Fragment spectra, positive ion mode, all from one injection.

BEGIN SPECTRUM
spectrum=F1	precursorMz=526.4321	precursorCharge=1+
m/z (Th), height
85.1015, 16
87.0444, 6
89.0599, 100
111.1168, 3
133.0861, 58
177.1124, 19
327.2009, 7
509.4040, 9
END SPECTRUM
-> C27H60NO8+; most likely C27H56O8 as [M+NH4]+. No structure assigned. Class: Organooxygen compounds. Estimated probability 0.96. tR 335 s.
Structure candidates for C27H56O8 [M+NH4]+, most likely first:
  CCCCCCCCCCCCCOCCOCCOCCOCCOCCOCCOCCO (0.19)
  CCCCCCCCCCCC(C)OCCOCCOCCOCCOCCOCCOCCO (in silico) (0.10)
  something else (0.71)
Peaks:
  85.1015 C6H13+
  87.0444 C4H7O2+
  327.2009 C14H31O8+
  509.4040 C27H57O8+

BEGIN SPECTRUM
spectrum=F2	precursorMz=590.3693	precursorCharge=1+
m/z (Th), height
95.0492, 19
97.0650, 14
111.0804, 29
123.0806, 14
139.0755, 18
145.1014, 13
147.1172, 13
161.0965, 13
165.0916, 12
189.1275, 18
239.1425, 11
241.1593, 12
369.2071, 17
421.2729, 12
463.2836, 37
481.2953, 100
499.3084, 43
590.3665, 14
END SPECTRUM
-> The ion is C33H52NO8+. Class: Steroids and steroid derivatives. Estimated probability 0.94. tR 264 s.
Peaks:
  95.0492 C6H7O+
  97.0650 C6H9O+
  111.0804 C7H11O+
  123.0806 C8H11O+
  139.0755 C8H11O2+
  145.1014 C11H13+
  147.1172 C11H15+
  161.0965 C11H13O+
  165.0916 C10H13O2+
  189.1275 C13H17O+
  239.1425 C17H19O+
  241.1593 C17H21O+
  369.2071 C23H29O4+
  463.2836 C30H39O4+
  481.2953 C30H41O5+
  499.3084 C33H41NO3+•
  590.3665 C33H52NO8+ precursor

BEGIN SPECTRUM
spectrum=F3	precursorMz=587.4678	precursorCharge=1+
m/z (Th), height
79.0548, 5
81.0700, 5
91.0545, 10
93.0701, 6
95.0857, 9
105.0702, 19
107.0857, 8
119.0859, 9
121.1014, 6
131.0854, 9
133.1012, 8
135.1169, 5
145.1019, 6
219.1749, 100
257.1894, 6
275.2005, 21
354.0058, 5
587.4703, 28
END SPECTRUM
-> Best ion formula, uncertain: C37H63O5+. This ion alone may not settle the call. Estimated probability 0.75. tR 387 s.
Peaks:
  79.0548 C6H7+
  81.0700 C6H9+
  91.0545 C7H7+
  93.0701 C7H9+
  95.0857 C7H11+
  105.0702 C8H9+
  107.0857 C8H11+
  119.0859 C9H11+
  121.1014 C9H13+
  131.0854 C10H11+
  133.1012 C10H13+
  135.1169 C10H15+
  145.1019 C11H13+
  219.1749 C15H23O+
  257.1894 C18H25O+
  275.2005 C18H27O2+
  587.4703 C37H63O5+ precursor

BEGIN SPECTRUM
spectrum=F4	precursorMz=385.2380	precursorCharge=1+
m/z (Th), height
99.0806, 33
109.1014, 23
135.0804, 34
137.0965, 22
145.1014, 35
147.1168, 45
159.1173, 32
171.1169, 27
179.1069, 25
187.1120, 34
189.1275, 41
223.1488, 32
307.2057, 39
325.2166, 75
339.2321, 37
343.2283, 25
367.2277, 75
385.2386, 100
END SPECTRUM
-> Best ion formula, uncertain: C24H33O4+. Estimated probability 0.79. tR 265 s.
Peaks:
  99.0806 C6H11O+
  109.1014 C8H13+
  135.0804 C9H11O+
  137.0965 C9H13O+
  145.1014 C11H13+
  147.1168 C11H15+
  159.1173 C12H15+
  171.1169 C13H15+
  179.1069 C11H15O2+
  187.1120 C13H15O+
  189.1275 C13H17O+
  223.1488 C17H19+
  307.2057 C22H27O+
  325.2166 C22H29O2+
  339.2321 C23H31O2+
  343.2283 C22H31O3+
  367.2277 C24H31O3+
  385.2386 C24H33O4+ precursor

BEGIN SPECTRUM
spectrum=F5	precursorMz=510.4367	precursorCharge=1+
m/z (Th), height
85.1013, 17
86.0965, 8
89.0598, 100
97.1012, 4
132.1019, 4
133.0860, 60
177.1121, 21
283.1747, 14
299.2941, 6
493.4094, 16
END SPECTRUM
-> C27H60NO7+; most likely C27H56O7 as [M+NH4]+. No structure assigned. Class: Organooxygen compounds. Estimated probability 0.98. tR 348 s.
Structure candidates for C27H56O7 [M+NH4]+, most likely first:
  CCCCCCCCCCCCCCCOCCOCCOCCOCCOCCOCCO (0.50)
  something else (0.50)
Peaks:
  85.1013 C6H13+
  283.1747 C12H27O7+
  493.4094 C27H57O7+

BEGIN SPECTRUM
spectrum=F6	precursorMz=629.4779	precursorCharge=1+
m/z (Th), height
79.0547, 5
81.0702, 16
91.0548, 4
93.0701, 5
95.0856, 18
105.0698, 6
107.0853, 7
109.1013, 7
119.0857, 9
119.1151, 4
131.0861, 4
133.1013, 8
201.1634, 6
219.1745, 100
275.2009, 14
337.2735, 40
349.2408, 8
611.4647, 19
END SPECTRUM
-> Precursor ion composition C39H65O6+; no structure assigned. tR 371 s.
Peaks:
  79.0547 C6H7+
  81.0702 C6H9+
  91.0548 C7H7+
  93.0701 C7H9+
  95.0856 C7H11+
  105.0698 C8H9+
  107.0853 C8H11+
  109.1013 C8H13+
  119.0857 C9H11+
  131.0861 C10H11+
  133.1013 C10H13+
  201.1634 C15H21+
  219.1745 C15H23O+
  275.2009 C18H27O2+
  337.2735 C21H37O3+

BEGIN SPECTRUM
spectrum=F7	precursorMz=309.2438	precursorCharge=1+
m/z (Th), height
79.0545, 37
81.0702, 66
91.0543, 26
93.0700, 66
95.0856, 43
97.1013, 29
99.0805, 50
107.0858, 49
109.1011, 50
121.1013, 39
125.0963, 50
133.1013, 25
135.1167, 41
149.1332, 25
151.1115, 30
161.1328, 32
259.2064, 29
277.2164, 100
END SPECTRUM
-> The ion is C19H33O3+. Class: Fatty Acyls. Estimated probability 1.00. tR 315 s.
Peaks:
  79.0545 C6H7+
  81.0702 C6H9+
  91.0543 C7H7+
  93.0700 C7H9+
  95.0856 C7H11+
  97.1013 C7H13+
  99.0805 C6H11O+
  107.0858 C8H11+
  109.1011 C8H13+
  121.1013 C9H13+
  125.0963 C8H13O+
  133.1013 C10H13+
  135.1167 C10H15+
  149.1332 C11H17+
  151.1115 C10H15O+
  161.1328 C12H17+
  259.2064 C18H27O+
  277.2164 C18H29O2+

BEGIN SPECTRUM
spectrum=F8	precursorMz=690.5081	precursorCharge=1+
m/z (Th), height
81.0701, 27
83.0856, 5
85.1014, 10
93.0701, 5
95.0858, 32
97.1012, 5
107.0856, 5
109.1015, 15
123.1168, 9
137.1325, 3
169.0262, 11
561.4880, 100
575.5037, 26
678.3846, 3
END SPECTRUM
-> The ion is C37H73NO8P+. Class: Glycerophospholipids. Estimated probability 0.99. tR 460 s.
Peaks:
  81.0701 C6H9+
  83.0856 C6H11+
  85.1014 C6H13+
  93.0701 C7H9+
  95.0858 C7H11+
  97.1012 C7H13+
  107.0856 C8H11+
  109.1015 C8H13+
  123.1168 C9H15+
  169.0262 C4H10O5P+
  561.4880 C36H65O4+

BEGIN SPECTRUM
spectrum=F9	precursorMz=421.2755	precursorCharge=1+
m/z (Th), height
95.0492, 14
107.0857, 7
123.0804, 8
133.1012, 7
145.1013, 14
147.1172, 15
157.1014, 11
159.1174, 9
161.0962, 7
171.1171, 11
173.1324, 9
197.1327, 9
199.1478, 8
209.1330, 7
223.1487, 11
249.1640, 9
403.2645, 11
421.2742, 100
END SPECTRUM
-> The ion is C28H37O3+. Estimated probability 0.99. tR 265 s.
Peaks:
  95.0492 C6H7O+
  107.0857 C8H11+
  123.0804 C8H11O+
  133.1012 C10H13+
  145.1013 C11H13+
  147.1172 C11H15+
  157.1014 C12H13+
  159.1174 C12H15+
  161.0962 C11H13O+
  171.1171 C13H15+
  173.1324 C13H17+
  197.1327 C15H17+
  199.1478 C15H19+
  209.1330 C16H17+
  223.1487 C17H19+
  249.1640 C19H21+
  403.2645 C28H35O2+
  421.2742 C28H37O3+ precursor

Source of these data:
Organism: Cucumis melo
Instrument: Q Exactive
Treatment: Pseudomonas 1606 and 3610 together
Material: stem 5
Title: bacterized plants
